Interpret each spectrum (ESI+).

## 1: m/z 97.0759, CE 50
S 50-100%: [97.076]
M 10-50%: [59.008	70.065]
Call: Composition C5H9N2+; not identified further. This ion alone may not settle the call. Elutes at 663 s.
Peak assignments: m/z 70.065 C4H8N+ (HCN lost) | m/z 97.076 precursor

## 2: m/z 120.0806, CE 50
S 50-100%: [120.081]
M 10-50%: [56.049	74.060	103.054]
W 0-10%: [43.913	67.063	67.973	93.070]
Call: Composition C8H10N+; not identified further. Possibly formed in the source. Elutes at 663 s.
Peak assignments: m/z 56.049 C3H6N+ (C5H4 lost) | m/z 93.070 C7H9+ (HCN lost) | m/z 103.054 C8H7+ (NH3 lost) | m/z 120.081 precursor

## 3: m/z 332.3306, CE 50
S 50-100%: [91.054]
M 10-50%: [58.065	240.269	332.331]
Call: Composition C23H42N+; not identified further. Elutes at 661 s.
Peak assignments: m/z 58.065 C3H8N+ | m/z 91.054 C7H7+ | m/z 240.269 C16H34N+ (C7H8 lost) | m/z 332.331 precursor

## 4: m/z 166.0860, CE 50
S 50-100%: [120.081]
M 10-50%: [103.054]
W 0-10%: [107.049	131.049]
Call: [M+H]+ of C9H11NO2: Phenylalanine, NC(Cc1ccccc1)C(=O)O. Elutes at 664 s.
Peak assignments: m/z 103.054 C8H7+ (CH5NO2 lost) | m/z 120.081 C8H10N+ phenylalanine immonium | m/z 131.049 C9H7O+ (H2O + NH3 lost)
Ranked candidates for C9H11NO2 [M+H]+: Phenylalanine, NC(Cc1ccccc1)C(=O)O 0.95 | not listed 0.05

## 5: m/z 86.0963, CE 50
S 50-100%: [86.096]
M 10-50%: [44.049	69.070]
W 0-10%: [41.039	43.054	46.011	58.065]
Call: Composition C5H12N+; not identified further. Possibly formed in the source. Elutes at 662 s.
Peak assignments: m/z 41.039 C3H5+ (C2H7N lost) | m/z 43.054 C3H7+ (C2H5N lost) | m/z 44.049 C2H6N+ (C3H6 lost) | m/z 58.065 C3H8N+ (C2H4 lost) | m/z 69.070 C5H9+ (NH3 lost) | m/z 86.096 precursor

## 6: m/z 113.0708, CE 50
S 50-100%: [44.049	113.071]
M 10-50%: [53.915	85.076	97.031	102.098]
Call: Composition C5H9N2O+; not identified further. Elutes at 661 s.
Peak assignments: m/z 44.049 C2H6N+ (C3H3NO lost) | m/z 85.076 C4H9N2+ (CO lost) | m/z 113.071 precursor

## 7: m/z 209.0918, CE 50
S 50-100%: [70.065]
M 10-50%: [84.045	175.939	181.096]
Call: Composition C10H13N2O3+; not identified further. Elutes at 661 s.
Peak assignments: m/z 70.065 C4H8N+ | m/z 84.045 C4H6NO+

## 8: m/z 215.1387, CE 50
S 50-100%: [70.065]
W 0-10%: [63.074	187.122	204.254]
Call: Composition C10H19N2O3+; not identified further. Likely class: Carboxylic acids and derivatives. Elutes at 661 s.
Peak assignments: m/z 70.065 C4H8N+

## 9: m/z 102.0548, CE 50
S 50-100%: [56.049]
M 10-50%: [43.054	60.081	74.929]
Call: Composition C4H8NO2+; not identified further. Possibly formed in the source. Elutes at 662 s.
Peak assignments: m/z 43.054 C3H7+ (CHNO2 lost) | m/z 56.049 C3H6N+ (CH2O2 lost)

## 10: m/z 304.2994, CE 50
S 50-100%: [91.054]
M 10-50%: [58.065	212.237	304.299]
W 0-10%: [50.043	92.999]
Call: Composition C21H38N+; not identified further. Elutes at 663 s.
Peak assignments: m/z 58.065 C3H8N+ | m/z 91.054 C7H7+ | m/z 212.237 C14H30N+ (C7H8 lost) | m/z 304.299 precursor

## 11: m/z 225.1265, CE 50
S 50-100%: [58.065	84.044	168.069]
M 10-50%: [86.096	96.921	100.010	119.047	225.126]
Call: Composition C8H21N2O3S+; not identified further. Elutes at 662 s.
Peak assignments: m/z 58.065 C3H8N+ | m/z 84.044 C4H6NO+ | m/z 86.096 C5H12N+ | m/z 168.069 C5H14NO3S+ (C3H7N lost) | m/z 225.126 precursor
Ranked candidates for C8H21N2O3S [M]+: 3-aminopropyl-dimethyl-(3-sulfopropyl)azanium, C[N+](C)(CCCN)CCCS(=O)(=O)O 0.30 | not listed 0.70

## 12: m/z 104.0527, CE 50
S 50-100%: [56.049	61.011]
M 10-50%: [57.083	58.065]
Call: Composition C4H10NS+; not identified further. Possibly formed in the source. Elutes at 663 s.
Peak assignments: m/z 56.049 C3H6N+ (CH4S lost) | m/z 58.065 C3H8N+ (CH2S lost) | m/z 61.011 C2H5S+ (C2H5N lost)

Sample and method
Acquired on: Thermo Orbitrap Exploris 240
Sample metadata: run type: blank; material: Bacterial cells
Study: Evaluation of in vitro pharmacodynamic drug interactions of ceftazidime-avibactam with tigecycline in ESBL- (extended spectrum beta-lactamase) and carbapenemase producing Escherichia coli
